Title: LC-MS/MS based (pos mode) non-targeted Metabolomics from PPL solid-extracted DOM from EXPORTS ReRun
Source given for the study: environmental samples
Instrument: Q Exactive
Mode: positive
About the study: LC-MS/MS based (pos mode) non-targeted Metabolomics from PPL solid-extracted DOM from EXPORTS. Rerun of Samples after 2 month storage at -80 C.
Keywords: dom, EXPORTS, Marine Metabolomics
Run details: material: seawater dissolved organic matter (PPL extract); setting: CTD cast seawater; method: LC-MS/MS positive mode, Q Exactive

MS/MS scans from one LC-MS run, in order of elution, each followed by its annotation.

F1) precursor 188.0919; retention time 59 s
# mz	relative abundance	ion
84.045	100	C4H6NO+ (loss of C4H8O3)
126.055	53	C6H8NO2+ (loss of C2H6O2)
83.050	24	C5H7O+ (loss of C3H7NO3)
128.071	18	C6H10NO2+ (loss of C2H4O2)
111.044	16	C6H7O2+ (loss of C2H7NO2)
188.091	12	C8H14NO4+ precursor
60.045	10	C2H6NO+ (loss of C6H8O3)
170.081	8	C8H12NO3+ (loss of H2O)
85.029	7	C4H5O2+ (loss of C4H9NO2)
110.060	7	C6H8NO+ (loss of C2H6O3)
86.061	6	C4H8NO+ (loss of C4H6O3)
160.097	5	C7H14NO3+ (loss of CO)
129.055	5	C6H9O3+ (loss of C2H5NO)
146.082	5	C6H12NO3+ (loss of C2H2O)
87.044	4
167.055	4
82.066	3
72.045	3
100.076	3
98.060	3
56.050	2
58.066	2
Result: The ion is C8H14NO4+. (p = 1.00)

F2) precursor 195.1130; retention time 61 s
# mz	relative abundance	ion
195.112	100	C10H15N2O2+ precursor
177.102	76	C10H13N2O+ (loss of H2O)
136.076	13	C8H10NO+ (loss of C2H5NO)
138.066	11
162.079	10	C9H10N2O+•
149.096	5
149.059	5	C9H9O2+ (loss of CH6N2)
153.102	4	C8H13N2O+ (loss of C2H2O)
107.086	4	C8H11+ (loss of C2H4N2O2)
163.086	4	C9H11N2O+ (loss of CH4O)
153.066	4	C7H9N2O2+ (loss of C3H6)
149.108	4	C9H13N2+ (loss of CH2O2)
134.095	4
79.054	3
89.060	3
121.065	3
150.055	3
151.074	2
150.091	2
177.813	2
136.039	2
167.083	2
Result: The ion is C10H15N2O2+. (p = 1.00)

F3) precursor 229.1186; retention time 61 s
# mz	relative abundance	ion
128.071	100	C6H10NO2+ (loss of C4H7NO2)
126.055	72	C6H8NO2+ (loss of C4H9NO2)
169.097	70	C8H13N2O2+ (loss of C2H4O2)
84.045	44	C4H6NO+ (loss of C6H11NO3)
170.081	42	C8H12NO3+ (loss of C2H5NO)
110.061	40	C6H8NO+ (loss of C4H9NO3)
111.045	31	C6H7O2+ (loss of C4H10N2O2)
229.116	30
86.061	26	C4H8NO+ (loss of C6H9NO3)
98.060	21	C5H8NO+ (loss of C5H9NO3)
60.045	15	C2H6NO+ (loss of C8H11NO3)
72.045	15	C3H6NO+ (loss of C7H11NO3)
219.846	14
183.113	12	C9H15N2O2+ (loss of CH2O2)
82.066	12	C5H8N+ (loss of C5H9NO4)
125.071	11	C6H9N2O+ (loss of C4H8O3)
114.055	11	C5H8NO2+ (loss of C5H9NO2)
211.108	11	C10H15N2O3+ (loss of H2O)
83.050	11	C5H7O+ (loss of C5H10N2O3)
219.872	10
152.071	10	C8H10NO2+ (loss of C2H7NO2)
151.087	9	C8H11N2O+ (loss of C2H6O3)
Result: The ion is C10H17N2O4+. (p = 1.00)

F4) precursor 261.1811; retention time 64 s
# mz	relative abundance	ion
114.092	100	C6H12NO+ (loss of C6H13NO3)
128.071	47	C6H10NO2+ (loss of C6H15NO2)
169.097	36
170.081	26
214.144	26	C11H20NO3+ (loss of CH5NO)
132.102	24	C6H14NO2+ (loss of C6H11NO2)
110.060	17	C6H8NO+ (loss of C6H17NO3)
244.155	16	C12H22NO4+ (loss of NH3)
243.170	15	C12H23N2O3+ (loss of H2O)
86.061	10	C4H8NO+ (loss of C8H17NO3)
125.071	9	C6H9N2O+ (loss of C6H16O3)
98.061	9	C5H8NO+ (loss of C7H17NO3)
130.086	8	C6H12NO2+ (loss of C6H13NO2)
84.045	8	C4H6NO+ (loss of C8H19NO3)
85.065	8	C5H9O+ (loss of C7H16N2O3)
219.134	7	C9H19N2O4+ (loss of C3H6)
261.183	6	C12H25N2O4+ precursor
152.071	6
126.055	6	C6H8NO2+ (loss of C6H17NO2)
229.119	5
72.045	5	C3H6NO+ (loss of C9H19NO3)
187.108	5	C8H15N2O3+ (loss of C4H10O)
Result: Ion C12H25N2O4+, likely [M+H]+ of C12H24N2O4; structure open. (p = 0.95)

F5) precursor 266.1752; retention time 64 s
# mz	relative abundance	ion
266.175	100	C15H24NO3+ precursor
164.143	4	C11H18N+ (loss of C4H6O3)
206.117	3	C12H16NO2+ (loss of C3H8O)
138.128	3	C9H16N+ (loss of C6H8O3)
248.165	2	C15H22NO2+ (loss of H2O)
248.131	2
178.086	2	C10H12NO2+ (loss of C5H12O)
74.097	2	C4H12N+ (loss of C11H12O3)
180.102	2	C10H14NO2+ (loss of C5H10O)
204.071	2
180.138	2	C11H18NO+ (loss of C4H6O2)
220.133	2
186.061	1
182.116	1
192.102	1	C11H14NO2+ (loss of C4H10O)
208.132	1
136.075	1	C8H10NO+ (loss of C7H14O2)
210.112	1
238.107	1
248.091	1
134.061	1	C8H8NO+ (loss of C7H16O2)
124.076	1	C7H10NO+ (loss of C8H14O2)
Result: The ion is C15H24NO3+. (p = 0.99)

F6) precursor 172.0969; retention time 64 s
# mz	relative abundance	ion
58.066	100	C3H8N+ (loss of C5H6O3)
96.045	51	C5H6NO+ (loss of C3H8O2)
172.097	50	C8H14NO3+ precursor
113.060	39	C6H9O2+ (loss of C2H5NO)
144.102	15	C7H14NO2+ (loss of CO)
154.086	15	C8H12NO2+ (loss of H2O)
85.065	14	C5H9O+ (loss of C3H5NO2)
148.977	14
59.050	11	C3H7O+ (loss of C5H7NO2)
69.034	8	C4H5O+ (loss of C4H9NO2)
110.060	8	C6H8NO+ (loss of C2H6O2)
98.060	7	C5H8NO+ (loss of C3H6O2)
112.076	6	C6H10NO+ (loss of C2H4O2)
130.967	5
95.049	5	C6H7O+ (loss of C2H7NO2)
57.034	4	C3H5O+ (loss of C5H9NO2)
55.055	4	C4H7+ (loss of C4H7NO3)
89.940	4
149.940	4
60.045	4
125.961	4
89.071	3
Result: The ion is C8H14NO3+. (p = 0.99)

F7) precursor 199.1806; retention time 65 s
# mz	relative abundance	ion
74.097	100	C4H12N+ (loss of C7H11NO)
100.076	30	C5H10NO+ (loss of C6H13N)
199.180	28	C11H23N2O+ precursor
58.066	9	C3H8N+ (loss of C8H15NO)
72.045	8	C3H6NO+ (loss of C8H17N)
181.098	8
83.086	7	C6H11+ (loss of C5H12N2O)
194.043	6
55.055	5	C4H7+ (loss of C7H16N2O)
86.060	5	C4H8NO+ (loss of C7H15N)
157.097	5
153.054	4
153.103	4
154.087	4
176.032	4
114.092	4
81.070	3
140.070	3
117.102	3
69.070	3
136.881	3
109.065	3
Result: Ion C11H23N2O+, likely [M+H]+ of C11H22N2O; structure open. Likely class: Organic carbonic acids and derivatives. (p = 0.92).
Candidates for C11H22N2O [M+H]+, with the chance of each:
  3-cyclohexyl-1,1-diethylurea, CCN(CC)C(=O)NC1CCCCC1, p=20%
  not listed, p=80%

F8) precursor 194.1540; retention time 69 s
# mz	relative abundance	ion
194.154	100	C12H20NO+ precursor
147.117	33	C11H15+ (loss of CH5NO)
176.071	9
135.044	8
148.076	4
121.089	4	C8H11N+•
58.066	4	C3H8N+ (loss of C9H12O)
176.107	3
159.117	2	C12H15+ (loss of H2O + NH3)
105.071	2	C8H9+ (loss of C4H11NO)
176.086	2
176.143	2
152.070	1
74.097	1
166.085	1
61.977	1
106.848	1
126.091	1
165.838	1
Result: The ion is C12H20NO+. (p = 0.91)

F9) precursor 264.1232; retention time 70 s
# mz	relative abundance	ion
264.123	100	C14H18NO4+ precursor
246.112	6	C14H16NO3+ (loss of H2O)
222.112	4	C12H16NO3+ (loss of C2H2O)
218.081	4
221.740	4
144.066	4	C6H10NO3+ (loss of C8H8O)
236.092	3	C12H14NO4+ (loss of C2H4)
218.117	3
196.096	3
246.151	3
110.060	3	C6H8NO+ (loss of C8H10O3)
140.071	3	C7H10NO2+ (loss of C7H8O2)
128.071	3	C6H10NO2+ (loss of C8H8O2)
160.112	3	C11H14N+ (loss of C3H4O4)
84.045	2	C4H6NO+ (loss of C10H12O3)
85.029	2	C4H5O2+ (loss of C10H13NO2)
204.103	2	C12H14NO2+ (loss of C2H4O2)
178.086	2	C10H12NO2+ (loss of C4H6O2)
202.122	2	C13H16NO+ (loss of CH2O3)
98.060	2	C5H8NO+ (loss of C9H10O3)
200.107	2	C13H14NO+ (loss of CH2O2 + H2O)
86.060	2	C4H8NO+ (loss of C10H10O3)
Result: The ion is C14H18NO4+. (p = 0.97)

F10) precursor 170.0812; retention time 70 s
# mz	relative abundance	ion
128.071	100	C6H10NO2+ (loss of C2H2O)
111.044	89	C6H7O2+ (loss of C2H5NO)
83.050	44	C5H7O+ (loss of C3H5NO2)
110.060	31	C6H8NO+ (loss of C2H4O2)
152.071	24	C8H10NO2+ (loss of H2O)
84.045	21	C4H6NO+ (loss of C4H6O2)
82.066	20	C5H8N+ (loss of C3H4O3)
170.081	15	C8H12NO3+ precursor
124.076	13	C7H10NO+ (loss of CH2O2)
86.060	13	C4H8NO+ (loss of C4H4O2)
152.035	13
98.060	11	C5H8NO+ (loss of C3H4O2)
92.050	10	C6H6N+ (loss of C2H6O3)
128.951	8
93.058	8
146.961	6
100.076	5	C5H10NO+ (loss of C3H2O2)
60.045	5	C2H6NO+ (loss of C6H6O2)
55.055	5	C4H7+ (loss of C4H5NO3)
96.045	4	C5H6NO+ (loss of C3H6O2)
126.055	4	C6H8NO2+ (loss of C2H4O)
67.055	3
Result: The ion is C8H12NO3+. Possibly formed in the source. (p = 1.00)

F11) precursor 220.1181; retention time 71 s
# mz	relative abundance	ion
128.071	100	C6H10NO2+ (loss of C3H8O3)
170.081	81	C8H12NO3+ (loss of CH6O2)
111.044	46	C6H7O2+ (loss of C3H11NO3)
126.055	20	C6H8NO2+ (loss of C3H10O3)
84.045	12	C4H6NO+ (loss of C5H12O4)
110.060	11	C6H8NO+ (loss of C3H10O4)
83.049	9	C5H7O+ (loss of C4H11NO4)
202.122	9
188.091	8
60.045	7	C2H6NO+ (loss of C7H12O4)
174.128	7
114.055	7	C5H8NO2+ (loss of C4H10O3)
98.060	6	C5H8NO+ (loss of C4H10O4)
189.065	6
203.082	6
152.070	6	C8H10NO2+ (loss of CH8O3)
82.065	5	C5H8N+ (loss of C4H10O5)
147.104	5
86.061	4	C4H8NO+ (loss of C5H10O4)
205.157	4
88.076	4
202.085	4
Result: Ion C9H18NO5+, likely [M+H]+ of C9H17NO5; structure open. (p = 0.96)

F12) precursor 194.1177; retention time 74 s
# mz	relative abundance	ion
194.117	100	C11H16NO2+ precursor
176.107	18	C11H14NO+ (loss of H2O)
135.044	15	C8H7O2+ (loss of C3H9N)
147.117	14
148.111	6
58.066	5	C3H8N+ (loss of C8H8O2)
176.070	5
121.088	5	C8H11N+•
148.075	4	C9H10NO+ (loss of C2H6O)
149.107	3
177.102	3
170.972	3
166.085	2
55.055	2	C4H7+ (loss of C7H9NO2)
126.090	2
120.080	2	C8H10N+ (loss of C3H6O2)
93.070	1	C7H9+ (loss of C4H7NO2)
83.917	1
Result: The ion is C11H16NO2+. (p = 1.00)

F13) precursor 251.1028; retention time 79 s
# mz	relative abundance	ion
251.103	100	C12H15N2O4+ precursor
233.092	37	C12H13N2O3+ (loss of H2O)
233.129	17
207.113	14	C11H15N2O2+ (loss of CO2)
189.103	14	C11H13N2O+ (loss of CH2O3)
219.113	9
220.766	7
161.108	7	C10H13N2+ (loss of C2H2O4)
151.087	6	C8H11N2O+ (loss of C4H4O3)
215.081	5
190.086	5	C11H12NO2+ (loss of CH3NO2)
59.050	4	C3H7O+ (loss of C9H8N2O3)
234.112	4
138.055	4	C7H8NO2+ (loss of C5H7NO2)
159.081	4	C11H11O+ (loss of CH4N2O3)
234.076	3	C12H12NO4+ (loss of NH3)
95.050	3	C6H7O+ (loss of C6H8N2O3)
105.071	3	C8H9+ (loss of C4H6N2O4)
162.091	3
98.985	3
57.071	3	C4H9+ (loss of C8H6N2O4)
163.075	3
Result: The ion is C12H15N2O4+. (p = 1.00)

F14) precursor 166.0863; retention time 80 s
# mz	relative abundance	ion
166.086	100	C9H12NO2+ precursor
151.063	24	C8H9NO2+•
120.045	11	C7H6NO+ (loss of C2H6O)
123.068	10	C7H9NO+•
122.060	8	C7H8NO+ (loss of C2H4O)
138.091	7	C8H12NO+ (loss of CO)
148.039	7
82.029	5	C4H4NO+ (loss of C5H8O)
142.967	4
120.081	3	C8H10N+ (loss of CH2O2)
140.071	3	C7H10NO2+ (loss of C2H2)
124.076	3	C7H10NO+ (loss of C2H2O)
134.060	3	C8H8NO+ (loss of CH4O)
138.055	3	C7H8NO2+ (loss of C2H4)
108.045	3	C6H6NO+ (loss of C3H6O)
106.065	2	C7H8N+ (loss of C2H4O2)
138.066	2
148.113	2
82.066	2	C5H8N+ (loss of C4H4O2)
124.087	2
97.077	2
148.076	2	C9H10NO+ (loss of H2O)
Result: The ion is C9H12NO2+. (p = 1.00)

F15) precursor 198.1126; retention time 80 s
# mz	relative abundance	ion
166.086	100	C9H12NO2+ (loss of CH4O)
151.063	20	C8H9NO2+•
123.068	7
120.045	7	C7H6NO+ (loss of C3H10O2)
122.060	4	C7H8NO+ (loss of C3H8O2)
138.128	4
198.109	4
134.060	3
108.044	2
84.081	2
180.138	2
152.070	2
106.065	1
136.075	1
180.066	1
180.028	1
124.076	1
100.024	1
Result: Ion C10H16NO3+, likely [M+H]+ of C10H15NO3; structure open. (p = 0.97)

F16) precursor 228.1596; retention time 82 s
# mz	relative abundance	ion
114.092	100	C6H12NO+ (loss of C6H10O2)
228.159	57	C12H22NO3+ precursor
69.071	15	C5H9+ (loss of C7H13NO3)
96.081	5	C6H10N+ (loss of C6H12O3)
132.102	4	C6H14NO2+ (loss of C6H8O)
115.076	3
97.065	2
Result: The ion is C12H22NO3+. (p = 1.00)

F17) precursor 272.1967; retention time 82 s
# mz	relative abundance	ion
114.092	100	C6H12NO+ (loss of C7H14N2O2)
255.170	31	C13H23N2O3+ (loss of NH3)
272.197	29	C13H26N3O3+ precursor
227.175	18	C12H23N2O2+ (loss of CH3NO)
96.081	18	C6H10N+ (loss of C7H16N2O3)
159.113	11	C7H15N2O2+ (loss of C6H11NO)
209.165	10	C12H21N2O+ (loss of CH5NO2)
69.071	9	C5H9+
244.202	6
131.118	5	C6H15N2O+ (loss of C7H11NO2)
226.192	4	C12H24N3O+ (loss of CH2O2)
79.055	4
113.108	4
142.087	4
228.160	4
97.065	3
74.097	2
254.188	2
141.111	1
Result: The ion is C13H26N3O3+. (p = 0.95).
Candidates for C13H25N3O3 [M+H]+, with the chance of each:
  NC(=O)CCCCCNC(=O)CCCCCNC=O (in silico), p=10%
  not listed, p=90%

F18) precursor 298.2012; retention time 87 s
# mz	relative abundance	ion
298.201	100	C16H28NO4+ precursor
186.113	68	C9H16NO3+ (loss of C7H12O)
126.055	53	C6H8NO2+ (loss of C10H20O2)
280.190	48
168.102	42	C9H14NO2+ (loss of C7H14O2)
74.097	26	C4H12N+
137.096	15	C9H13O+ (loss of C7H15NO3)
88.039	15	C3H6NO2+
83.086	13	C6H11+
95.086	13	C7H11+
280.080	13
234.076	12
80.050	12	C5H6N+
252.086	10
110.060	9	C6H8NO+ (loss of C10H20O3)
280.157	8
216.067	8
208.096	8
113.096	8	C7H13O+ (loss of C9H15NO3)
162.092	8	C10H12NO+ (loss of C6H16O3)
206.081	8
240.159	8	C13H22NO3+ (loss of C3H6O)
Result: The ion is C16H28NO4+. (p = 1.00)

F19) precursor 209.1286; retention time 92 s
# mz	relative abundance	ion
209.128	100	C11H17N2O2+ precursor
191.118	93	C11H15N2O+ (loss of H2O)
176.094	10	C10H12N2O+•
148.112	7	C10H14N+ (loss of CH3NO2)
110.060	6	C6H8NO+ (loss of C5H9NO)
162.079	6
165.066	5	C8H9N2O2+ (loss of C3H8)
149.059	3
167.082	3
135.080	3
164.071	3
163.074	3
119.086	3
191.138	2
79.055	2
177.102	2
121.064	2
191.085	2
163.123	2
93.033	2
139.075	2
147.055	2
Result: The ion is C11H17N2O2+. (p = 0.99)

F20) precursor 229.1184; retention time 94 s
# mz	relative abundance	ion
110.060	100	C6H8NO+ (loss of C4H9NO3)
169.097	67	C8H13N2O2+ (loss of C2H4O2)
151.087	44	C8H11N2O+ (loss of C2H6O3)
127.087	43	C6H11N2O+ (loss of C4H6O3)
82.066	39	C5H8N+ (loss of C5H9NO4)
125.071	34	C6H9N2O+ (loss of C4H8O3)
152.071	31	C8H10NO2+ (loss of C2H7NO2)
211.108	26	C10H15N2O3+ (loss of H2O)
128.071	26	C6H10NO2+ (loss of C4H7NO2)
109.076	23	C6H9N2+ (loss of C4H8O4)
167.082	11	C8H11N2O2+ (loss of C2H6O2)
83.061	8	C4H7N2+ (loss of C6H10O4)
84.045	8	C4H6NO+ (loss of C6H11NO3)
166.050	8	C8H8NO3+ (loss of C2H9NO)
111.044	7	C6H7O2+ (loss of C4H10N2O2)
98.060	7	C5H8NO+ (loss of C5H9NO3)
83.050	7	C5H7O+ (loss of C5H10N2O3)
96.045	6	C5H6NO+ (loss of C5H11NO3)
60.045	5	C2H6NO+ (loss of C8H11NO3)
137.060	5	C8H9O2+ (loss of C2H8N2O2)
114.091	5	C6H12NO+ (loss of C4H5NO3)
100.076	5	C5H10NO+ (loss of C5H7NO3)
Result: The ion is C10H17N2O4+. (p = 1.00)

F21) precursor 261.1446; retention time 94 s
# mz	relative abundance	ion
169.097	100	C8H13N2O2+ (loss of C3H8O3)
110.060	89	C6H8NO+ (loss of C5H13NO4)
211.108	75	C10H15N2O3+ (loss of CH6O2)
151.087	52	C8H11N2O+ (loss of C3H10O4)
127.087	38	C6H11N2O+ (loss of C5H10O4)
125.071	38	C6H9N2O+ (loss of C5H12O4)
152.071	37	C8H10NO2+ (loss of C3H11NO3)
167.081	23	C8H11N2O2+ (loss of C3H10O3)
82.066	21	C5H8N+ (loss of C6H13NO5)
229.118	21	C10H17N2O4+ (loss of CH4O)
128.071	20	C6H10NO2+ (loss of C5H11NO3)
109.076	17	C6H9N2+ (loss of C5H12O5)
193.097	7	C10H13N2O2+ (loss of CH8O3)
243.111	6
84.045	5	C4H6NO+ (loss of C7H15NO4)
60.045	5	C2H6NO+
111.044	5	C6H7O2+ (loss of C5H14N2O3)
187.075	5
83.049	5	C5H7O+ (loss of C6H14N2O4)
221.103	4
83.061	4	C4H7N2+ (loss of C7H14O5)
86.061	4	C4H8NO+ (loss of C7H13NO4)
Result: Ion C11H21N2O5+, likely [M+H]+ of C11H20N2O5; structure open. (p = 0.99)

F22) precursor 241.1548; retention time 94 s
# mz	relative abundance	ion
114.092	100	C6H12NO+ (loss of C6H9NO2)
96.081	25	C6H10N+ (loss of C6H11NO3)
241.155	20	C12H21N2O3+ precursor
196.133	10	C11H18NO2+ (loss of CH3NO)
206.118	10	C12H16NO2+ (loss of H2O + NH3)
224.128	9
69.071	9	C5H9+ (loss of C7H12N2O3)
72.081	8	C4H10N+ (loss of C8H11NO3)
153.128	7	C10H17O+ (loss of C2H4N2O2)
71.086	7	C5H11+ (loss of C7H10N2O3)
178.123	6	C11H16NO+ (loss of CH5NO2)
111.045	5	C6H7O2+ (loss of C6H14N2O)
97.065	5	C6H9O+ (loss of C6H12N2O2)
110.060	4
128.070	4
100.076	3
95.086	3
196.096	3
85.065	3
223.111	3
213.090	2
213.160	2
Result: The ion is C12H21N2O3+. (p = 1.00)

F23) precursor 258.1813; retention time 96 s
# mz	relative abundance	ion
114.092	100	C6H12NO+ (loss of C6H12N2O2)
241.154	15	C12H21N2O3+ (loss of NH3)
96.081	14	C6H10N+ (loss of C6H14N2O3)
128.071	13	C6H10NO2+ (loss of C6H14N2O)
224.128	11
131.118	7	C6H15N2O+ (loss of C6H9NO2)
100.076	7	C5H10NO+ (loss of C7H14N2O2)
206.117	7
111.044	5	C6H7O2+ (loss of C6H17N3O)
72.081	4	C4H10N+ (loss of C8H14N2O3)
213.160	3
71.086	3
178.123	3
69.071	3
258.181	3	C12H24N3O3+ precursor
97.065	2
180.138	1
Result: The ion is C12H24N3O3+. (p = 1.00)

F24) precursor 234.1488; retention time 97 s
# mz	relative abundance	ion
234.149	100	C14H20NO2+ precursor
97.065	6	C6H9O+ (loss of C8H11NO)
142.087	5	C7H12NO2+ (loss of C7H8)
125.060	5	C7H9O2+ (loss of C7H11N)
166.087	3	C9H12NO2+ (loss of C5H8)
216.139	3	C14H18NO+ (loss of H2O)
184.097	3
98.060	2	C5H8NO+ (loss of C9H12O)
60.045	2	C2H6NO+ (loss of C12H14O)
206.117	2
188.108	2	C12H14NO+ (loss of C2H6O)
188.143	2	C13H18N+ (loss of CH2O2)
113.060	2	C6H9O2+ (loss of C8H11N)
100.076	1	C5H10NO+ (loss of C9H10O)
188.071	1
174.094	1
110.061	1	C6H8NO+ (loss of C8H12O)
128.071	1	C6H10NO2+ (loss of C8H10)
174.128	1	C12H16N+ (loss of C2H4O2)
192.102	1	C11H14NO2+ (loss of C3H6)
118.161	1
Result: The ion is C14H20NO2+. (p = 0.93)

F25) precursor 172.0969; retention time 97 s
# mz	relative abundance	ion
96.045	100	C5H6NO+ (loss of C3H8O2)
172.097	82	C8H14NO3+ precursor
113.060	62	C6H9O2+ (loss of C2H5NO)
148.977	36
112.076	34	C6H10NO+ (loss of C2H4O2)
154.086	25	C8H12NO2+ (loss of H2O)
85.065	19	C5H9O+ (loss of C3H5NO2)
69.034	14	C4H5O+ (loss of C4H9NO2)
98.060	11	C5H8NO+ (loss of C3H6O2)
110.060	11	C6H8NO+ (loss of C2H6O2)
149.941	10
89.940	10
130.967	10
95.050	9	C6H7O+ (loss of C2H7NO2)
57.034	7	C3H5O+ (loss of C5H9NO2)
125.961	7
130.086	7	C6H12NO2+ (loss of C2H2O)
107.951	7
89.071	6
55.055	6	C4H7+ (loss of C4H7NO3)
67.055	6	C5H7+ (loss of C3H7NO3)
83.050	6	C5H7O+ (loss of C3H7NO2)
Result: The ion is C8H14NO3+. (p = 0.99)
